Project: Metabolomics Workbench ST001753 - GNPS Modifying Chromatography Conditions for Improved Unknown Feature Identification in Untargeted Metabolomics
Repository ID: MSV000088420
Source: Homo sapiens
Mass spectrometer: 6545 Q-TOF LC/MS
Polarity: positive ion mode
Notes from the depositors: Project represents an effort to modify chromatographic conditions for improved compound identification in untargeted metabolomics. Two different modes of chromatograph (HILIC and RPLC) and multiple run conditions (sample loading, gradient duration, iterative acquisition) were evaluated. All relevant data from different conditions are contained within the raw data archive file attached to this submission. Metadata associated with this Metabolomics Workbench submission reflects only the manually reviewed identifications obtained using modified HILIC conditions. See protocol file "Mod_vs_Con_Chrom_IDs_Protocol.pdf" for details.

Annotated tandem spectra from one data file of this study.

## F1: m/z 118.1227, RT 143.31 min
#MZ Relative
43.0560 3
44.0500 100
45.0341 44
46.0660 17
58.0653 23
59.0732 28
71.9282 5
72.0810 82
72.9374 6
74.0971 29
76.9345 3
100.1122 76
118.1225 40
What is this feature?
Level 2: N,N-Diethylethanolamine | C6H15NO | [M+H]+ | CCN(CC)CCO.
Peaks:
  m/z 44.0500 C2H6N+ (loss of C4H10O)
  m/z 45.0341 C2H5O+ (loss of C4H11N)
  m/z 46.0660 C2H8N+ (loss of C4H8O)
  m/z 58.0653 C3H8N+ (loss of C3H8O)
  m/z 72.0810 C4H10N+ (loss of C2H6O)
  m/z 74.0971 C4H12N+ (loss of C2H4O)
  m/z 100.1122 C6H14N+ (loss of H2O)
  m/z 118.1225 C6H16NO+ precursor

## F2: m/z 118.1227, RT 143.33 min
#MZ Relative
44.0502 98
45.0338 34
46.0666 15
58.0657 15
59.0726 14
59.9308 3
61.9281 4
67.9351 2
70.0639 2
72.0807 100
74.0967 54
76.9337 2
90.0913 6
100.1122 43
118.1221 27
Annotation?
C6H15NO, seen as [M+H]+. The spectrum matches N,N-Diethylethanolamine, OCCN(CC)CC (MSI level 2). Isomers are not excluded.
Peaks:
  m/z 44.0502 C2H6N+ (loss of C4H10O)
  m/z 45.0338 C2H5O+ (loss of C4H11N)
  m/z 58.0657 C3H8N+ (loss of C3H8O)
  m/z 72.0807 C4H10N+ (loss of C2H6O)
  m/z 74.0967 C4H12N+ (loss of C2H4O)
  m/z 100.1122 C6H14N+ (loss of H2O)
  m/z 118.1221 C6H16NO+ precursor

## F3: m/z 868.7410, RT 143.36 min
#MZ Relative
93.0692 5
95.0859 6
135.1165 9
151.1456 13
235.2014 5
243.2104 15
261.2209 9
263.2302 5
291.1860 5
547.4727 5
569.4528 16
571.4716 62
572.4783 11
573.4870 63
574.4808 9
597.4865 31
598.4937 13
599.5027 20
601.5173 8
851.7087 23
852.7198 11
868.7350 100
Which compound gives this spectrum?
[M+NH4]+ of TG 52:6, C55H94O6 (rule-based lipid annotation).
Peaks:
  m/z 93.0692 C7H9+
  m/z 95.0859 C7H11+
  m/z 135.1165 C10H15+
  m/z 243.2104 C18H27+
  m/z 261.2209 C18H29O+
  m/z 547.4727 C35H63O4+
  m/z 569.4528 C37H61O4+
  m/z 571.4716 C37H63O4+
  m/z 572.4783 C37H64O4+•
  m/z 573.4870 C37H65O4+
  m/z 574.4808 C36H64NO4+
  m/z 597.4865 C39H65O4+
  m/z 598.4937 C39H66O4+•
  m/z 599.5027 C39H67O4+
  m/z 601.5173 C39H69O4+
  m/z 851.7087 C55H95O6+ (loss of NH3)
  m/z 852.7198 C55H96O6+•
  m/z 868.7350 C55H98NO6+ precursor

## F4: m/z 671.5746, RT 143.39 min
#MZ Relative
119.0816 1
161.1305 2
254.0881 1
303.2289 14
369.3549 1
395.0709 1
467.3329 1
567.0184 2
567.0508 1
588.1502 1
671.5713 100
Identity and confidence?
[M+Na]+ of CE 18:2, C45H76O2. (p = 0.91).
Peaks:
  m/z 303.2289 C18H32NaO2+
  m/z 671.5713 C45H76NaO2+ precursor

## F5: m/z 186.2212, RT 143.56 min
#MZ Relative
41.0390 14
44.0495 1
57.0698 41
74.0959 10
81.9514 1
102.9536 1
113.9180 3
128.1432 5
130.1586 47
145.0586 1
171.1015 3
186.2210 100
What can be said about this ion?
The ion is C12H28N+. Likely class: Organonitrogen compounds. (p = 1.00).
Peaks:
  m/z 41.0390 C3H5+ (loss of C9H23N)
  m/z 57.0698 C4H9+ (loss of C8H19N)
  m/z 74.0959 C4H12N+ (loss of C8H16)
  m/z 128.1432 C8H18N+ (loss of C4H10)
  m/z 130.1586 C8H20N+ (loss of C4H8)
  m/z 186.2210 C12H28N+ precursor

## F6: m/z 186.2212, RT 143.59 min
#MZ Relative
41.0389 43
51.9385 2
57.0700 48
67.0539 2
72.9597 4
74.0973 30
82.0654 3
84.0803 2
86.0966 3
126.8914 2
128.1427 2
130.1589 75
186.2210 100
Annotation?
The ion is C12H28N+. Likely class: Organonitrogen compounds. (p = 1.00).
Peaks:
  m/z 41.0389 C3H5+ (loss of C9H23N)
  m/z 57.0700 C4H9+ (loss of C8H19N)
  m/z 130.1589 C8H20N+ (loss of C4H8)
  m/z 186.2210 C12H28N+ precursor

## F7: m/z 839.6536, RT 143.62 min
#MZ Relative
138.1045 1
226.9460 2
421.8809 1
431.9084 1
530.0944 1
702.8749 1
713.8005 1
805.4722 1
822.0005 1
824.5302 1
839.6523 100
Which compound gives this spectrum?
No confident match or formula.

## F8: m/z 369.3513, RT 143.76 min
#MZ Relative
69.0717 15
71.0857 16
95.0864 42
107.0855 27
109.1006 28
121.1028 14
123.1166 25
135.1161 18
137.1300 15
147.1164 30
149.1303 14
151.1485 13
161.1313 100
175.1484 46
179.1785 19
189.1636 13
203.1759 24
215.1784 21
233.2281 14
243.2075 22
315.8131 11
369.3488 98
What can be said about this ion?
The ion is C27H45+. Likely class: Steroids and steroid derivatives. (p = 1.00).
Peaks:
  m/z 71.0857 C5H11+
  m/z 107.0855 C8H11+
  m/z 109.1006 C8H13+
  m/z 123.1166 C9H15+
  m/z 135.1161 C10H15+
  m/z 147.1164 C11H15+
  m/z 151.1485 C11H19+
  m/z 161.1313 C12H17+
  m/z 175.1484 C13H19+ (loss of C14H26)
  m/z 179.1785 C13H23+ (loss of C14H22)
  m/z 189.1636 C14H21+ (loss of C13H24)
  m/z 215.1784 C16H23+ (loss of C11H22)
  m/z 369.3488 C27H45+ precursor
Ranked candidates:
  0.23 5alpha-cholest-7-en-3beta-ol, CC(C)CCCC(C)C1CCC2C3=CCC4CC(O)CCC4(C)C3CCC21C as [M+H-H2O]+
  0.12 Cholesterol, CC(C)CCCC(C)C1CCC2C3CC=C4CC(O)CCC4(C)C3CCC12C as [M+H-H2O]+
  0.07 C=C(CCCC(C)C)C1CCC2C3CC=C4CCCCC4(C)C3CCC12C as [M+H]+
  0.58 none of these

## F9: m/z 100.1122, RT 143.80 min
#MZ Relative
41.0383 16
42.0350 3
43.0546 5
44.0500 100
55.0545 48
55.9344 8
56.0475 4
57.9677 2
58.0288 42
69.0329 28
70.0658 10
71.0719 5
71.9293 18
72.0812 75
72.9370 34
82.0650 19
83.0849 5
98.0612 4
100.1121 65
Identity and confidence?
C6H14N+; most likely C6H13N as [M+H]+. No structure assigned. (p = 0.97).
Peaks:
  m/z 41.0383 C3H5+ (loss of C3H9N)
  m/z 43.0546 C3H7+ (loss of C3H7N)
  m/z 44.0500 C2H6N+ (loss of C4H8)
  m/z 55.0545 C4H7+ (loss of C2H7N)
  m/z 70.0658 C4H8N+ (loss of C2H6)
  m/z 72.0812 C4H10N+ (loss of C2H4)
  m/z 83.0849 C6H11+ (loss of NH3)
  m/z 100.1121 C6H14N+ precursor
Ranked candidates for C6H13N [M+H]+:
  0.13 CC1CCCCN1
  0.06 Cyclohexylamine, NC1CCCCC1
  0.03 2,5-dimethylpyrrolidine, CC1CCC(C)N1
  0.78 none of these

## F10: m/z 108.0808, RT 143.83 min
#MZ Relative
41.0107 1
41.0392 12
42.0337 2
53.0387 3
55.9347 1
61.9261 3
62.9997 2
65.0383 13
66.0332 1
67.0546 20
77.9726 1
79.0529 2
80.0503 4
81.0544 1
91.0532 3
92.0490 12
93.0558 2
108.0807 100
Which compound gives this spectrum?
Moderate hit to 2,6-Dimethylpyridine, Cc1cccc(C)n1; C7H9N as [M+H]+. The formula is firmer than the structure. Belongs to Organoheterocyclic compounds / Pyridines and derivatives.
Peaks:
  m/z 41.0392 C3H5+ (loss of C4H5N)
  m/z 42.0337 C2H4N+ (loss of C5H6)
  m/z 65.0383 C5H5+ (loss of C2H5N)
  m/z 67.0546 C5H7+ (loss of C2H3N)
  m/z 92.0490 C6H6N+ (loss of CH4)
  m/z 108.0807 C7H10N+ precursor

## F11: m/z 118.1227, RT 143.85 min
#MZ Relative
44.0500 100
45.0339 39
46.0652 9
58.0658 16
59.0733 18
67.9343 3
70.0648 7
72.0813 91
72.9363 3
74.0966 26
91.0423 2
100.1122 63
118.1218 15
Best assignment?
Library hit: N,N-Diethylethanolamine; C6H15NO; [M+H]+; C(C)N(CC)CCO.
Peaks:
  m/z 44.0500 C2H6N+ (loss of C4H10O)
  m/z 45.0339 C2H5O+ (loss of C4H11N)
  m/z 46.0652 C2H8N+ (loss of C4H8O)
  m/z 58.0658 C3H8N+ (loss of C3H8O)
  m/z 70.0648 C4H8N+ (loss of C2H8O)
  m/z 72.0813 C4H10N+ (loss of C2H6O)
  m/z 74.0966 C4H12N+ (loss of C2H4O)
  m/z 100.1122 C6H14N+ (loss of H2O)
  m/z 118.1218 C6H16NO+ precursor

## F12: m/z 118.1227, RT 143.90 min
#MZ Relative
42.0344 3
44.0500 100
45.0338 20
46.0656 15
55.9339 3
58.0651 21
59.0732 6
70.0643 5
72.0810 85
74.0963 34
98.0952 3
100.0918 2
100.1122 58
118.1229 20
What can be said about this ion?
Level 2: N,N-Diethylethanolamine | C6H15NO | [M+H]+ | CCN(CC)CCO.
Peaks:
  m/z 44.0500 C2H6N+ (loss of C4H10O)
  m/z 45.0338 C2H5O+ (loss of C4H11N)
  m/z 46.0656 C2H8N+ (loss of C4H8O)
  m/z 58.0651 C3H8N+ (loss of C3H8O)
  m/z 70.0643 C4H8N+ (loss of C2H8O)
  m/z 72.0810 C4H10N+ (loss of C2H6O)
  m/z 74.0963 C4H12N+ (loss of C2H4O)
  m/z 100.1122 C6H14N+ (loss of H2O)
  m/z 118.1229 C6H16NO+ precursor

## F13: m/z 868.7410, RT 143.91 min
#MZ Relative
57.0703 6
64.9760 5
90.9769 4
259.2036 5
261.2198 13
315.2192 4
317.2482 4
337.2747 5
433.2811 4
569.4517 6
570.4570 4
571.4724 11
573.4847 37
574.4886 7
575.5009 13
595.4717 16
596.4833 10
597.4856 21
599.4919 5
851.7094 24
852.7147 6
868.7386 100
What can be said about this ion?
[M+NH4]+ of TG 52:6, C55H94O6 (rule-based lipid annotation).
Peaks:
  m/z 57.0703 C4H9+
  m/z 261.2198 C18H29O+
  m/z 317.2482 C21H33O2+
  m/z 337.2747 C24H35N+•
  m/z 433.2811 C25H39NO5+•
  m/z 571.4724 C37H63O4+
  m/z 573.4847 C37H65O4+
  m/z 575.5009 C37H67O4+
  m/z 595.4717 C39H63O4+
  m/z 597.4856 C39H65O4+
  m/z 851.7094 C55H95O6+ (loss of NH3)
  m/z 868.7386 C55H98NO6+ precursor

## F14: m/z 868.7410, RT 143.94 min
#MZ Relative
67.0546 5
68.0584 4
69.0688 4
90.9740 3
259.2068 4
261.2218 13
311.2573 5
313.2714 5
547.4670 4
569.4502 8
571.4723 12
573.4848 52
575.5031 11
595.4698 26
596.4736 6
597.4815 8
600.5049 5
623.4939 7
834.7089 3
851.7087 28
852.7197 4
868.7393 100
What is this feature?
[M+NH4]+ of TG 52:6, C55H94O6 (rule-based lipid annotation). Sum composition; the individual chains are not resolved.
Peaks:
  m/z 67.0546 C5H7+
  m/z 69.0688 C5H9+
  m/z 261.2218 C18H29O+
  m/z 311.2573 C19H35O3+
  m/z 313.2714 C19H37O3+
  m/z 571.4723 C37H63O4+
  m/z 573.4848 C37H65O4+
  m/z 575.5031 C37H67O4+
  m/z 595.4698 C39H63O4+
  m/z 851.7087 C55H95O6+ (loss of NH3)
  m/z 868.7393 C55H98NO6+ precursor

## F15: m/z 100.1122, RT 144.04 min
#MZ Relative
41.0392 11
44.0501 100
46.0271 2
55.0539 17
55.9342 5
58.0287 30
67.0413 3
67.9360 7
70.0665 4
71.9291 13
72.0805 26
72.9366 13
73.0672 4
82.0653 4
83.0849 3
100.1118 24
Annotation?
C6H14N+; most likely C6H13N as [M+H]+. No structure assigned. (p = 0.97).
Peaks:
  m/z 41.0392 C3H5+ (loss of C3H9N)
  m/z 44.0501 C2H6N+ (loss of C4H8)
  m/z 55.0539 C4H7+ (loss of C2H7N)
  m/z 72.0805 C4H10N+ (loss of C2H4)
  m/z 100.1118 C6H14N+ precursor
Ranked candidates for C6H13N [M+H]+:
  0.13 CC1CCCCN1
  0.06 Cyclohexylamine, NC1CCCCC1
  0.03 2,5-dimethylpyrrolidine, CC1CCC(C)N1
  0.78 none of these

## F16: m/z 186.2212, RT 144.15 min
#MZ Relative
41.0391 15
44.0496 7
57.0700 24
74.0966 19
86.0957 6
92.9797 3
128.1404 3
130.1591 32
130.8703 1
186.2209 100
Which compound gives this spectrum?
The ion is C12H28N+. Likely class: Organonitrogen compounds. (p = 1.00).
Peaks:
  m/z 41.0391 C3H5+ (loss of C9H23N)
  m/z 44.0496 C2H6N+ (loss of C10H22)
  m/z 57.0700 C4H9+ (loss of C8H19N)
  m/z 74.0966 C4H12N+ (loss of C8H16)
  m/z 86.0957 C5H12N+ (loss of C7H16)
  m/z 130.1591 C8H20N+ (loss of C4H8)
  m/z 186.2209 C12H28N+ precursor

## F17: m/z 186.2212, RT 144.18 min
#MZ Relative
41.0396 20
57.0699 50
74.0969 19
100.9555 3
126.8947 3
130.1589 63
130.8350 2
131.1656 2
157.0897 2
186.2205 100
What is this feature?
The ion is C12H28N+. Likely class: Organonitrogen compounds. (p = 1.00).
Peaks:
  m/z 57.0699 C4H9+ (loss of C8H19N)
  m/z 74.0969 C4H12N+ (loss of C8H16)
  m/z 130.1589 C8H20N+ (loss of C4H8)
  m/z 186.2205 C12H28N+ precursor

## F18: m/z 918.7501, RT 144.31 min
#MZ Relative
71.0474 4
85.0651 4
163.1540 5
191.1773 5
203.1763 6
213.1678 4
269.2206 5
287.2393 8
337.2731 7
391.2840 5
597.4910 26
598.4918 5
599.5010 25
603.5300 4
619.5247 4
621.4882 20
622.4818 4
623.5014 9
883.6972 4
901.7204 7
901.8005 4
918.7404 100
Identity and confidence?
Level 4: C59H100NO6+.
Peaks:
  m/z 85.0651 C5H9O+
  m/z 337.2731 C21H37O3+
  m/z 391.2840 C24H39O4+
  m/z 597.4910 C42H63NO+•
  m/z 599.5010 C39H67O4+
  m/z 621.4882 C41H65O4+
  m/z 622.4818 C40H64NO4+
  m/z 623.5014 C41H67O4+

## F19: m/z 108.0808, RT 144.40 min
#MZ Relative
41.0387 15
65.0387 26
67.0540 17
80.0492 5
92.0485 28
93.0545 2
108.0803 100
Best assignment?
[M+H]+, C7H9N, Cc1cccc(C)n1, 2,6-Dimethylpyridine [level 2]. Belongs to Organoheterocyclic compounds / Pyridines and derivatives.
Peaks:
  m/z 41.0387 C3H5+ (loss of C4H5N)
  m/z 65.0387 C5H5+ (loss of C2H5N)
  m/z 67.0540 C5H7+ (loss of C2H3N)
  m/z 80.0492 C5H6N+ (loss of C2H4)
  m/z 92.0485 C6H6N+ (loss of CH4)
  m/z 108.0803 C7H10N+ precursor

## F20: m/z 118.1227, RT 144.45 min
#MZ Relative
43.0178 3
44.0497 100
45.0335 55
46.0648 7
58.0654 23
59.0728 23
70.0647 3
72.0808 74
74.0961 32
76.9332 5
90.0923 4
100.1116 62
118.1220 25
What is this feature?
Neutral formula C6H15NO ([M+H]+); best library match N,N-Diethylethanolamine, SMILES CCN(CC)CCO.
Peaks:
  m/z 44.0497 C2H6N+ (loss of C4H10O)
  m/z 45.0335 C2H5O+ (loss of C4H11N)
  m/z 46.0648 C2H8N+ (loss of C4H8O)
  m/z 58.0654 C3H8N+ (loss of C3H8O)
  m/z 70.0647 C4H8N+ (loss of C2H8O)
  m/z 72.0808 C4H10N+ (loss of C2H6O)
  m/z 74.0961 C4H12N+ (loss of C2H4O)
  m/z 100.1116 C6H14N+ (loss of H2O)
  m/z 118.1220 C6H16NO+ precursor

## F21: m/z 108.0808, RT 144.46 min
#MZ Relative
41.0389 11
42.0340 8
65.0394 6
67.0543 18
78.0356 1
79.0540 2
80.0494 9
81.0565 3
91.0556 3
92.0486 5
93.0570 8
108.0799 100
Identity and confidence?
Tentative: 2,6-Dimethylpyridine (C7H9N, [M+H]+), Cc1cccc(C)n1, or a close isomer. Belongs to Organoheterocyclic compounds / Pyridines and derivatives.
Peaks:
  m/z 41.0389 C3H5+ (loss of C4H5N)
  m/z 42.0340 C2H4N+ (loss of C5H6)
  m/z 65.0394 C5H5+ (loss of C2H5N)
  m/z 67.0543 C5H7+ (loss of C2H3N)
  m/z 79.0540 C6H7+ (loss of CH3N)
  m/z 80.0494 C5H6N+ (loss of C2H4)
  m/z 92.0486 C6H6N+ (loss of CH4)
  m/z 93.0570 C6H7N+•
  m/z 108.0799 C7H10N+ precursor

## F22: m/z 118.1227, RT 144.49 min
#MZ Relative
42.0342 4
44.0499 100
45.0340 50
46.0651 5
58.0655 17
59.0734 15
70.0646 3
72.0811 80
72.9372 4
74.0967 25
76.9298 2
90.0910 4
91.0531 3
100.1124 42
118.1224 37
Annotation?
Putatively N,N-Diethylethanolamine (C6H15NO, [M+H]+): CCN(CC)CCO No standard was run, so an isomer is possible.
Peaks:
  m/z 44.0499 C2H6N+ (loss of C4H10O)
  m/z 45.0340 C2H5O+ (loss of C4H11N)
  m/z 46.0651 C2H8N+ (loss of C4H8O)
  m/z 58.0655 C3H8N+ (loss of C3H8O)
  m/z 70.0646 C4H8N+ (loss of C2H8O)
  m/z 72.0811 C4H10N+ (loss of C2H6O)
  m/z 74.0967 C4H12N+ (loss of C2H4O)
  m/z 100.1124 C6H14N+ (loss of H2O)
  m/z 118.1224 C6H16NO+ precursor

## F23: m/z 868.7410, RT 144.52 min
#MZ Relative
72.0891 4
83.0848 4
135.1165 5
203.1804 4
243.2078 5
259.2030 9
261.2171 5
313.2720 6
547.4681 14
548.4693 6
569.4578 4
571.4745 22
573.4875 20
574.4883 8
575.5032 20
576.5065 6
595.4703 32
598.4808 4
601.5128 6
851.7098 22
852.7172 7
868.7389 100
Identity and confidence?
[M+NH4]+ of TG 52:6, C55H94O6 (rule-based lipid annotation). Sum composition; the individual chains are not resolved.
Peaks:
  m/z 83.0848 C6H11+
  m/z 135.1165 C10H15+
  m/z 313.2720 C19H37O3+
  m/z 547.4681 C35H63O4+
  m/z 569.4578 C37H61O4+
  m/z 573.4875 C37H65O4+
  m/z 575.5032 C37H67O4+
  m/z 595.4703 C39H63O4+
  m/z 598.4808 C38H64NO4+
  m/z 851.7098 C55H95O6+ (loss of NH3)
  m/z 852.7172 C55H96O6+•
  m/z 868.7389 C55H98NO6+ precursor

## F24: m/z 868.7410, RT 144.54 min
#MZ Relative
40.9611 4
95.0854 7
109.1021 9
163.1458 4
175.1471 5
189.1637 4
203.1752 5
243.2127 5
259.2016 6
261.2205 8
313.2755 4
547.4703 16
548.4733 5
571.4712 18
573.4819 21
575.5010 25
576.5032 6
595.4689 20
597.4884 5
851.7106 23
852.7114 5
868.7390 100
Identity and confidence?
Lipid: TG 52:6 (C55H94O6, [M+NH4]+). Only the total of carbons and double bonds is known.
Peaks:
  m/z 95.0854 C7H11+
  m/z 175.1471 C13H19+
  m/z 189.1637 C14H21+
  m/z 261.2205 C18H29O+
  m/z 313.2755 C22H35N+•
  m/z 547.4703 C35H63O4+
  m/z 571.4712 C37H63O4+
  m/z 575.5010 C37H67O4+
  m/z 595.4689 C39H63O4+
  m/z 597.4884 C39H65O4+
  m/z 851.7106 C55H95O6+ (loss of NH3)
  m/z 868.7390 C55H98NO6+ precursor

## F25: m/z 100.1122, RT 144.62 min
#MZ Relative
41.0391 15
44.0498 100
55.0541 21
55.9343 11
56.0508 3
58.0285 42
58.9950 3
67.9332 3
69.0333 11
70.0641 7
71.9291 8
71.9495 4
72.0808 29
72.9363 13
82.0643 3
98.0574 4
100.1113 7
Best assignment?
C6H14N+; most likely C6H13N as [M+H]+. No structure assigned. (p = 0.97).
Peaks:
  m/z 41.0391 C3H5+ (loss of C3H9N)
  m/z 44.0498 C2H6N+ (loss of C4H8)
  m/z 55.0541 C4H7+ (loss of C2H7N)
  m/z 70.0641 C4H8N+ (loss of C2H6)
  m/z 72.0808 C4H10N+ (loss of C2H4)
  m/z 100.1113 C6H14N+ precursor
Ranked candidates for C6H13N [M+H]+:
  0.13 CC1CCCCN1
  0.06 Cyclohexylamine, NC1CCCCC1
  0.03 2,5-dimethylpyrrolidine, CC1CCC(C)N1
  0.78 none of these
